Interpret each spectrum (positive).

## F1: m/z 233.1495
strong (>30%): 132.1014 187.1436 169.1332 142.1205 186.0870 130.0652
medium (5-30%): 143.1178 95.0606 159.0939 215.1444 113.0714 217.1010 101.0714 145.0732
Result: Ion formula C10H21N2O4+; adduct and structure open. Estimated probability 0.94. tR 35 s.
Possible structures for C10H20N2O4 [M+H]+ (probability): 2-[(3-amino-2-hydroxybutanoyl)amino]-4-methylpentanoic acid, CC(C)CC(NC(=O)C(O)C(C)N)C(=O)O 0.11; Threonylleucine, CC(C)CC(NC(=O)C(N)C(C)O)C(=O)O 0.08; something else 0.81
Assigned peaks: 95.0606 = C5H7N2+; 101.0714 = C4H9N2O+; 113.0714 = C5H9N2O+; 130.0652 = C9H8N+; 132.1014 = C6H14NO2+; 143.1178 = C7H15N2O+; 169.1332 = C9H17N2O+; 187.1436 = C9H19N2O2+

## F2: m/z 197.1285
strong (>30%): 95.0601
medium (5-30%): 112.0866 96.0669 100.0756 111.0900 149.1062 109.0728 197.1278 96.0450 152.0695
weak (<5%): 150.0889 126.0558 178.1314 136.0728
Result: Likely formula C10H16N2O2 ([M+H]+, ion C10H17N2O2+). Estimated probability 0.94. tR 38 s.
Assigned peaks: 95.0601 = C5H7N2+; 96.0450 = C5H6NO+; 100.0756 = C5H10NO+; 149.1062 = C9H13N2+; 152.0695 = C8H10NO2+; 197.1278 = C10H17N2O2+ (precursor)

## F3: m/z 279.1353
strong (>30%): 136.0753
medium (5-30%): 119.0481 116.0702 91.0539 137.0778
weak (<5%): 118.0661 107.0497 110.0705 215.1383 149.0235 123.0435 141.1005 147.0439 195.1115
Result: [M+H]+ of C14H18N2O4: tyrosyl-proline, NC(Cc1ccc(O)cc1)C(=O)N1CCCC1C(=O)O, or an isomer much like it. Estimated probability 0.91. tR 41 s.
Possible structures for C14H18N2O4 [M+H]+ (probability): tyrosyl-proline, NC(Cc1ccc(O)cc1)C(=O)N1CCCC1C(=O)O 0.91; something else 0.09
Assigned peaks: 91.0539 = C7H7+; 116.0702 = C5H10NO2+; 119.0481 = C8H7O+; 136.0753 = C8H10NO+

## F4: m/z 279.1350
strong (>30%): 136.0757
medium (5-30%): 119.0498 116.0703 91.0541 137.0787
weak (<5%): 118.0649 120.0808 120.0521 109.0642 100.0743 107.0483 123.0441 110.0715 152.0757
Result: [M+H]+ of C14H18N2O4: tyrosyl-proline, NC(Cc1ccc(O)cc1)C(=O)N1CCCC1C(=O)O, or an isomer much like it. Estimated probability 0.92. tR 42 s.
Possible structures for C14H18N2O4 [M+H]+ (probability): tyrosyl-proline, NC(Cc1ccc(O)cc1)C(=O)N1CCCC1C(=O)O 0.92; something else 0.08
Assigned peaks: 91.0541 = C7H7+; 116.0703 = C5H10NO2+; 118.0649 = C8H8N+; 119.0498 = C8H7O+; 136.0757 = C8H10NO+

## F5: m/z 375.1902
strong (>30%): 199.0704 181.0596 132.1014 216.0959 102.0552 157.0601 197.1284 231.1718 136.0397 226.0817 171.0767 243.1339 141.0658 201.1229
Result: Likely formula C15H26N4O7 ([M+H]+, ion C15H27N4O7+). Estimated probability 0.92. tR 49 s.
Possible structures for C15H26N4O7 [M+H]+ (probability): Asn-Glu-Leu, CC(C)CC(NC(=O)C(CCC(=O)O)NC(=O)C(N)CC(N)=O)C(=O)O 0.13; Asn-Glu-Ile, CCC(C)C(NC(=O)C(CCC(=O)O)NC(=O)C(N)CC(N)=O)C(=O)O 0.09; something else 0.78
Assigned peaks: 102.0552 = C4H8NO2+; 132.1014 = C6H14NO2+; 136.0397 = C7H6NO2+; 141.0658 = C6H9N2O2+; 157.0601 = C6H9N2O3+; 171.0767 = C7H11N2O3+; 181.0596 = C8H9N2O3+; 197.1284 = C10H17N2O2+; 199.0704 = C8H11N2O4+; 201.1229 = C9H17N2O3+; 226.0817 = C9H12N3O4+; 231.1718 = C14H21N3+•; 243.1339 = C11H19N2O4+

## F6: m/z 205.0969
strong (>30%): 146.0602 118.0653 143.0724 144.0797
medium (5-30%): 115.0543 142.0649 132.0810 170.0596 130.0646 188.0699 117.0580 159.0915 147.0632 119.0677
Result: Neutral formula C11H12N2O2 ([M+H]+); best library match Tryptophan, SMILES NC(Cc1c[nH]c2ccccc12)C(=O)O. tR 53 s.
Assigned peaks: 115.0543 = C9H7+; 117.0580 = C8H7N+•; 118.0653 = C8H8N+ (piece *c1c[nH]c2ccccc12); 130.0646 = C9H8N+ indolylmethyl (quinolinium); 132.0810 = C9H10N+ (piece *Cc1c[nH]c2ccccc12); 142.0649 = C10H8N+; 143.0724 = C10H9N+•; 144.0797 = C10H10N+; 146.0602 = C9H8NO+; 159.0915 = C10H11N2+ tryptophan immonium; 170.0596 = C11H8NO+; 188.0699 = C11H10NO2+

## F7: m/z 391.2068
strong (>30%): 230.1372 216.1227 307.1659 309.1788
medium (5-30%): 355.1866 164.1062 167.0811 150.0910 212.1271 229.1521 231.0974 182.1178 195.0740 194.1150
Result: Likely formula C17H30N2O8 ([M+H]+, ion C17H31N2O8+). Estimated probability 0.92. tR 74 s.
Possible structures for C17H30N2O8 [M+H]+ (probability): CC(C)CC(NCC(=O)C(O)C(O)C(O)CO)C(=O)N1CCCC1C(=O)O (in silico) 0.12; CCC(C)C(NCC(=O)C(O)C(O)C(O)CO)C(=O)N1CCCC1C(=O)O (in silico) 0.04; something else 0.84
Assigned peaks: 150.0910 = C9H12NO+; 164.1062 = C10H14NO+; 167.0811 = C8H11N2O2+; 182.1178 = C10H16NO2+; 212.1271 = C11H18NO3+; 216.1227 = C10H18NO4+; 230.1372 = C11H20NO4+; 231.0974 = C9H15N2O5+; 307.1659 = C16H23N2O4+; 309.1788 = C16H25N2O4+; 355.1866 = C17H27N2O6+

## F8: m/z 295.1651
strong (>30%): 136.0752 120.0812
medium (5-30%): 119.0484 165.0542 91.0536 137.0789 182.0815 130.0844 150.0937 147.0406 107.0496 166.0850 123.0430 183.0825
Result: Likely formula C15H22N2O4 ([M+H]+, ion C15H23N2O4+). Estimated probability 0.92. tR 83 s.
Possible structures for C15H22N2O4 [M+H]+ (probability): 2-(6-aminohexanoylamino)-3-(4-hydroxyphenyl)propanoic acid, NCCCCCC(=O)NC(Cc1ccc(O)cc1)C(=O)O 0.09; H-Leu-Tyr-OH, CC(C)CC(N)C(=O)NC(Cc1ccc(O)cc1)C(=O)O 0.07; something else 0.84
Assigned peaks: 91.0536 = C7H7+; 107.0496 = C7H7O+; 119.0484 = C8H7O+; 120.0812 = C8H10N+; 123.0430 = C7H7O2+; 136.0752 = C8H10NO+; 147.0406 = C4H7N2O4+; 165.0542 = C9H9O3+; 166.0850 = C9H12NO2+; 182.0815 = C9H12NO3+

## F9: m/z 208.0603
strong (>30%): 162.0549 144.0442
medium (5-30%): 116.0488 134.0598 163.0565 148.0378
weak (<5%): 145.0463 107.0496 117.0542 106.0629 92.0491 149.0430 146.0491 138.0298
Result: Ion formula C10H10NO4+; adduct and structure open. Likely class: Indoles and derivatives. Estimated probability 1.00. tR 106 s.
Assigned peaks: 116.0488 = C8H6N+; 134.0598 = C8H8NO+; 144.0442 = C9H6NO+; 162.0549 = C9H8NO2+

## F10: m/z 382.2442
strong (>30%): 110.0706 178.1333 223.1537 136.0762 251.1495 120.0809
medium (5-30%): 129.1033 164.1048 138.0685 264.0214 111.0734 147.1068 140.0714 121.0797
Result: Ion formula C18H32N5O4+; adduct and structure open. Estimated probability 0.91. tR 106 s.
Possible structures for C18H31N5O4 [M+H]+ (probability): CC(C)CC(NC(=O)C(CC(C)C)NC(=O)C(N)Cc1cnc[nH]1)C(=O)O 0.21; CC(C)CC(N)C(=O)NC(Cc1cnc[nH]1)C(=O)NC(CC(C)C)C(=O)O 0.12; CCC(C)C(NC(=O)C(NC(=O)C(N)Cc1cnc[nH]1)C(C)CC)C(=O)O 0.09; CCC(C)C(NC(=O)C(N)Cc1cnc[nH]1)C(=O)NC(CC(C)C)C(=O)O 0.08; CCC(C)C(NC(=O)C(Cc1cnc[nH]1)NC(=O)C(N)CC(C)C)C(=O)O 0.05; something else 0.45
Assigned peaks: 110.0706 = C5H8N3+; 120.0809 = C8H10N+; 136.0762 = C8H10NO+; 178.1333 = C10H16N3+; 223.1537 = C11H19N4O+; 251.1495 = C12H19N4O2+

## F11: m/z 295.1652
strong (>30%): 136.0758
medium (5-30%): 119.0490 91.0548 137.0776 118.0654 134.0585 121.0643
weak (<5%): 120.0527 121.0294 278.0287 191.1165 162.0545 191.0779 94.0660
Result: [M+H]+ of C15H22N2O4: H-Tyr-Leu-OH, CC(C)CC(NC(=O)C(N)Cc1ccc(O)cc1)C(=O)O, or an isomer much like it. Estimated probability 0.90. tR 122 s.
Possible structures for C15H22N2O4 [M+H]+ (probability): H-Tyr-Leu-OH, CC(C)CC(NC(=O)C(N)Cc1ccc(O)cc1)C(=O)O 0.38; H-Tyr-Ile-OH, CCC(C)C(NC(=O)C(N)Cc1ccc(O)cc1)C(=O)O 0.09; something else 0.53
Assigned peaks: 91.0548 = C7H7+; 118.0654 = C8H8N+; 119.0490 = C8H7O+; 121.0643 = C8H9O+; 136.0758 = C8H10NO+

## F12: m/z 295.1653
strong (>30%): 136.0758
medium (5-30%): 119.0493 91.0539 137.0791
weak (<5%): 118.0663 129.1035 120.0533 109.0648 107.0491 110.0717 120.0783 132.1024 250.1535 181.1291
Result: Neutral formula C15H22N2O4 ([M+H]+); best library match H-Tyr-Leu-OH, SMILES CC(C)CC(NC(=O)C(N)Cc1ccc(O)cc1)C(=O)O. Alternative with the same formula: H-Tyr-Ile-OH (CCC(C)C(NC(=O)C(N)Cc1ccc(O)cc1)C(=O)O). tR 136 s.
Assigned peaks: 91.0539 = C7H7+; 119.0493 = C8H7O+; 132.1024 = C6H14NO2+; 136.0758 = C8H10NO+

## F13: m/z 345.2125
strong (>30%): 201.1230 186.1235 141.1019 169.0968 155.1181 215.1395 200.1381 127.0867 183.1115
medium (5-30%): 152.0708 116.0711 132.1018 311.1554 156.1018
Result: Likely formula C15H28N4O5 ([M+H]+, ion C15H29N4O5+). Estimated probability 0.94. tR 136 s.
Assigned peaks: 116.0711 = C5H10NO2+; 127.0867 = C6H11N2O+; 132.1018 = C6H14NO2+; 141.1019 = C7H13N2O+; 152.0708 = C8H10NO2+; 155.1181 = C8H15N2O+; 156.1018 = C8H14NO2+; 169.0968 = C8H13N2O2+; 183.1115 = C9H15N2O2+; 186.1235 = C8H16N3O2+; 200.1381 = C9H18N3O2+; 201.1230 = C9H17N2O3+; 215.1395 = C10H19N2O3+

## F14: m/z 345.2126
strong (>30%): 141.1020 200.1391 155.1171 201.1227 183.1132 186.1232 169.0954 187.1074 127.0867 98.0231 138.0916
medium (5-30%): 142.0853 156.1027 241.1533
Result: Likely formula C15H28N4O5 ([M+H]+, ion C15H29N4O5+). Estimated probability 0.97. tR 143 s.
Assigned peaks: 98.0231 = C4H4NO2+; 127.0867 = C6H11N2O+; 138.0916 = C8H12NO+; 141.1020 = C7H13N2O+; 142.0853 = C7H12NO2+; 155.1171 = C8H15N2O+; 183.1132 = C9H15N2O2+; 186.1232 = C8H16N3O2+; 187.1074 = C8H15N2O3+; 200.1391 = C9H18N3O2+; 201.1227 = C9H17N2O3+; 241.1533 = C12H21N2O3+

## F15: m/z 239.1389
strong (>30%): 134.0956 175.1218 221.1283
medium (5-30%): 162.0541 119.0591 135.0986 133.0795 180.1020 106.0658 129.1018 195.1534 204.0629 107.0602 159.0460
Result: Ion formula probably C12H19N2O3+. Estimated probability 0.89. tR 162 s.
Assigned peaks: 106.0658 = C7H8N+; 107.0602 = C6H7N2+; 129.1018 = C6H13N2O+; 134.0956 = C9H12N+; 162.0541 = C9H8NO2+; 175.1218 = C11H15N2+; 180.1020 = C10H14NO2+; 221.1283 = C12H17N2O2+

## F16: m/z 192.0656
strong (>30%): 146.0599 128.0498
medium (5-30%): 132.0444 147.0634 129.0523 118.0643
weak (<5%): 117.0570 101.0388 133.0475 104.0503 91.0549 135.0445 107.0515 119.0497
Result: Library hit: (2-oxo-2,3-dihydro-1H-indol-3-yl)acetic acid; C10H9NO3; [M+H]+; O=C(O)CC1C(O)=Nc2ccccc21. tR 174 s.
Assigned peaks: 91.0549 = C7H7+ benzyl/tropylium; 101.0388 = C8H5+; 104.0503 = C7H6N+; 118.0643 = C8H8N+; 128.0498 = C9H6N+; 132.0444 = C8H6NO+ (piece *C1C(O)=Nc2ccccc21); 146.0599 = C9H8NO+

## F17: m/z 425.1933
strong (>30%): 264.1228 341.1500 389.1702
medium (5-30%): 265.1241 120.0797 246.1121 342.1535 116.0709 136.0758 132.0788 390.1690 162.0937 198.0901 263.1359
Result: Likely formula C20H28N2O8 ([M+H]+, ion C20H29N2O8+). Estimated probability 0.96. tR 175 s.
Possible structures for C20H28N2O8 [M+H]+ (probability): O=C(CNC(Cc1ccccc1)C(=O)N1CCCC1C(=O)O)C(O)C(O)C(O)CO (in silico) 0.19; O=C(O)C1CCCN1C(=O)C(Cc1ccccc1)NCC1(O)OC(CO)C(O)C1O (in silico) 0.04; something else 0.77
Assigned peaks: 116.0709 = C5H10NO2+; 120.0797 = C8H10N+; 136.0758 = C8H10NO+; 198.0901 = C13H12NO+; 246.1121 = C14H16NO3+; 264.1228 = C14H18NO4+; 341.1500 = C19H21N2O4+; 389.1702 = C20H25N2O6+

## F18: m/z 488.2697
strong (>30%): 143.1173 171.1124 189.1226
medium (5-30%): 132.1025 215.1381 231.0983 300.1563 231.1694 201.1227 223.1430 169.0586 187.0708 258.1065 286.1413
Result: Likely formula C21H37N5O8 ([M+H]+, ion C21H38N5O8+). Estimated probability 0.92. tR 178 s.
Assigned peaks: 132.1025 = C6H14NO2+; 143.1173 = C7H15N2O+; 171.1124 = C8H15N2O2+; 187.0708 = C7H11N2O4+; 189.1226 = C8H17N2O3+; 201.1227 = C9H17N2O3+; 215.1381 = C10H19N2O3+; 223.1430 = C12H19N2O2+; 231.0983 = C9H15N2O5+; 231.1694 = C11H23N2O3+; 258.1065 = C10H16N3O5+; 286.1413 = C14H22O6+•

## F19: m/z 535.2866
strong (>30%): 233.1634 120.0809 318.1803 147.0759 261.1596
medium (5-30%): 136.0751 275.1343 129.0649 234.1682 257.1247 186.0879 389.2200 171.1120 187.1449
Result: Likely formula C25H38N6O7 ([M+H]+, ion C25H39N6O7+). Likely class: Polypeptides. Estimated probability 0.93. tR 186 s.
Assigned peaks: 120.0809 = C8H10N+; 129.0649 = C5H9N2O2+; 136.0751 = C8H10NO+; 147.0759 = C5H11N2O3+; 171.1120 = C8H15N2O2+; 187.1449 = C9H19N2O2+; 233.1634 = C14H21N2O+; 257.1247 = C10H17N4O4+; 261.1596 = C15H21N2O2+; 275.1343 = C10H19N4O5+; 318.1803 = C17H24N3O3+

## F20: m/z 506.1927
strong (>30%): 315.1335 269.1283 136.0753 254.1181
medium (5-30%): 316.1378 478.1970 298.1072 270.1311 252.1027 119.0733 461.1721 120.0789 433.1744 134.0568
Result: Likely formula C27H27N3O7 ([M+H]+, ion C27H28N3O7+). Estimated probability 0.97. tR 186 s.
Possible structures for C27H27N3O7 [M+H]+ (probability): NC1Cc2ccc(O)c(c2)Oc2ccc(cc2)CC(C(=O)O)NC(=O)C(Cc2ccc(O)cc2)NC1=O (in silico) 0.14; NC1Cc2ccc(cc2)Oc2cc(ccc2O)CC(C(=O)O)N=C(O)C(Cc2ccc(O)cc2)N=C1O (in silico) 0.03; something else 0.83
Assigned peaks: 119.0733 = C8H9N+•; 136.0753 = C8H10NO+; 252.1027 = C16H14NO2+; 254.1181 = C16H16NO2+; 269.1283 = C16H17N2O2+; 298.1072 = C17H16NO4+; 315.1335 = C17H19N2O4+; 433.1744 = C25H25N2O5+; 461.1721 = C26H25N2O6+; 478.1970 = C26H28N3O6+

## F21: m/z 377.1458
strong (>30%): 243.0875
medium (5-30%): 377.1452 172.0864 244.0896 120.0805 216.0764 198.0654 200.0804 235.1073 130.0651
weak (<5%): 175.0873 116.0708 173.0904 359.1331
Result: Level 3: C17H20N4O6 | [M+H]+ | Riboflavin or isomer | Cc1cc2nc3c(=O)[nH]c(=O)nc-3n(CC(O)C(O)C(O)CO)c2cc1C. tR 192 s.
Assigned peaks: 172.0864 = C10H10N3+; 198.0654 = C11H8N3O+; 200.0804 = C11H10N3O+; 243.0875 = C12H11N4O2+; 359.1331 = C17H19N4O5+; 377.1452 = C17H21N4O6+ (precursor)

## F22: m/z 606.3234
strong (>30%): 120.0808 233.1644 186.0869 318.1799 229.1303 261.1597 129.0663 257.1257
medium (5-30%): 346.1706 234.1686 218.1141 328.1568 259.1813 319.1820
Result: Likely formula C28H43N7O8 ([M+H]+, ion C28H44N7O8+). Estimated probability 0.96. tR 195 s.
Assigned peaks: 120.0808 = C8H10N+; 129.0663 = C5H9N2O2+; 186.0869 = C7H12N3O3+; 233.1644 = C14H21N2O+; 259.1813 = C16H23N2O+; 261.1597 = C15H21N2O2+; 318.1799 = C17H24N3O3+; 346.1706 = C13H24N5O6+

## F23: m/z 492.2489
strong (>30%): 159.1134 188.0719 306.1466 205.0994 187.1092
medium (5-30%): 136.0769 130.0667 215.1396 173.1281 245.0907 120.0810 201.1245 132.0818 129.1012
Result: Likely formula C23H33N5O7 ([M+H]+, ion C23H34N5O7+). Estimated probability 0.95. tR 220 s.
Possible structures for C23H33N5O7 [M+H]+ (probability): CC(C)C(NC(=O)C(N)CO)C(=O)NC(C(=O)NC(Cc1c[nH]c2ccccc12)C(=O)O)C(C)O (in silico) 0.21; something else 0.79
Assigned peaks: 120.0810 = C8H10N+; 129.1012 = C6H13N2O+; 159.1134 = C7H15N2O2+; 173.1281 = C8H17N2O2+; 187.1092 = C11H13N3+•; 201.1245 = C12H15N3+•; 215.1396 = C10H19N2O3+; 245.0907 = C13H13N2O3+; 306.1466 = C20H20NO2+

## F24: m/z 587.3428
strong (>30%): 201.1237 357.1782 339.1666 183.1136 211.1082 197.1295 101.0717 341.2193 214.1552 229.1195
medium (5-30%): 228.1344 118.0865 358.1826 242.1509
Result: Likely formula C26H46N6O9 ([M+H]+, ion C26H47N6O9+). Estimated probability 0.99. tR 224 s.
Assigned peaks: 101.0717 = C4H9N2O+; 118.0865 = C5H12NO2+; 201.1237 = C9H17N2O3+; 211.1082 = C10H15N2O3+; 214.1552 = C10H20N3O2+; 228.1344 = C10H18N3O3+; 229.1195 = C11H13N6+; 339.1666 = C15H23N4O5+

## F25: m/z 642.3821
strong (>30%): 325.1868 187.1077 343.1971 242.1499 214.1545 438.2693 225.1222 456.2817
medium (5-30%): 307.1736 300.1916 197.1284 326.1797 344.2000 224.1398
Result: Likely formula C29H51N7O9 ([M+H]+, ion C29H52N7O9+). Estimated probability 0.95. tR 238 s.
Assigned peaks: 187.1077 = C8H15N2O3+; 197.1284 = C10H17N2O2+; 214.1545 = C10H20N3O2+; 224.1398 = C11H18N3O2+; 225.1222 = C11H17N2O3+; 242.1499 = C11H20N3O3+; 456.2817 = C21H38N5O6+

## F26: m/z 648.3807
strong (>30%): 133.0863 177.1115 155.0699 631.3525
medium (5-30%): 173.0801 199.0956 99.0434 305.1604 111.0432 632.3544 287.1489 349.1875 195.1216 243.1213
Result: Likely formula C28H54O15 ([M+NH4]+, ion C28H58NO15+). Estimated probability 0.90. tR 242 s.
Possible structures for C28H54O15 [M+NH4]+ (probability): OCCOCCOCCOCCOCCOCCOC1COC2C(OCCOCCOCCOCCOCCO)COC12 (in silico) 0.08; O=C(O)CCCCC(=O)OCCOCCOCCOCCOCCOCCOCCOCCOCCOCCOCCO 0.05; something else 0.87
Assigned peaks: 99.0434 = C5H7O2+; 111.0432 = C6H7O2+; 133.0863 = C6H13O3+; 155.0699 = C8H11O3+; 173.0801 = C8H13O4+; 177.1115 = C8H17O4+; 195.1216 = C8H19O5+; 199.0956 = C10H15O4+; 243.1213 = C12H19O5+; 287.1489 = C14H23O6+; 305.1604 = C14H25O7+; 349.1875 = C19H27NO5+•; 631.3525 = C28H55O15+

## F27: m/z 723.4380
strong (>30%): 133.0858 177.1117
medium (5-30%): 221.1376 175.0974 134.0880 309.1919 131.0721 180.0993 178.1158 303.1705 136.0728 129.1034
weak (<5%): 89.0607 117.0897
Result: Best structure, with high confidence: HO-PEG16-OH, OCCOCCOCCOCCOCCOCCOCCOCCOCCOCCOCCOCCOCCOCCOCCOCCO (C32H66O17, [M+H]+). Estimated probability 1.00. tR 264 s.
Possible structures for C32H66O17 [M+H]+ (probability): HO-PEG16-OH, OCCOCCOCCOCCOCCOCCOCCOCCOCCOCCOCCOCCOCCOCCOCCOCCO 1.00; something else 0.00
Assigned peaks: 133.0858 = C6H13O3+ (piece *CCOCCOCCO); 177.1117 = C8H17O4+ (piece *CCOCCOCCOCCO); 221.1376 = C10H21O5+ (piece *CCOCCOCCOCCOCCO); 309.1919 = C14H29O7+ (piece *CCOCCOCCOCCOCCOCCOCCO)

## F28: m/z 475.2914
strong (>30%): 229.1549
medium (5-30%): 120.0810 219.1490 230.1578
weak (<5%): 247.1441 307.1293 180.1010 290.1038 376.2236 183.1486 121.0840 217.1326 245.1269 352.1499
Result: Likely formula C25H38N4O5 ([M+H]+, ion C25H39N4O5+). Estimated probability 0.99. tR 275 s.
Possible structures for C25H38N4O5 [M+H]+ (probability): CCC(C)C(NC(=O)C1CCCN1C(=O)C(Cc1ccccc1)NC(=O)C(N)C(C)C)C(=O)O (in silico) 0.12; CC(C)CC(NC(=O)C1CCCN1C(=O)C(Cc1ccccc1)NC(=O)C(N)C(C)C)C(=O)O (in silico) 0.05; something else 0.83
Assigned peaks: 120.0810 = C8H10N+; 219.1490 = C13H19N2O+; 229.1549 = C11H21N2O3+

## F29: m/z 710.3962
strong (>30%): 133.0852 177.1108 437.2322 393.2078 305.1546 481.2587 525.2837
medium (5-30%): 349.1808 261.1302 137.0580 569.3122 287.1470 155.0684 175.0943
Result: Not annotated. tR 302 s.

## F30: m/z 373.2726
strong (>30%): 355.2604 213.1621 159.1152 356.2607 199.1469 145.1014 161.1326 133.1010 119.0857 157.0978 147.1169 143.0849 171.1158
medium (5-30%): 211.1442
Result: Ion formula C24H37O3+; adduct and structure open. Estimated probability 0.99. tR 345 s.
Assigned peaks: 119.0857 = C9H11+; 133.1010 = C10H13+; 143.0849 = C11H11+; 145.1014 = C11H13+; 147.1169 = C11H15+; 161.1326 = C12H17+; 171.1158 = C13H15+; 199.1469 = C15H19+; 213.1621 = C16H21+; 355.2604 = C24H35O2+

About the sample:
The study covers: Homo sapiens, Rattus norvegicus
Acquired on: maXis
Preparation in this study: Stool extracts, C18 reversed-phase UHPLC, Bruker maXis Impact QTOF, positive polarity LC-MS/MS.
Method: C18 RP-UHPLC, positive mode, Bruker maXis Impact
Material: stool
Dataset: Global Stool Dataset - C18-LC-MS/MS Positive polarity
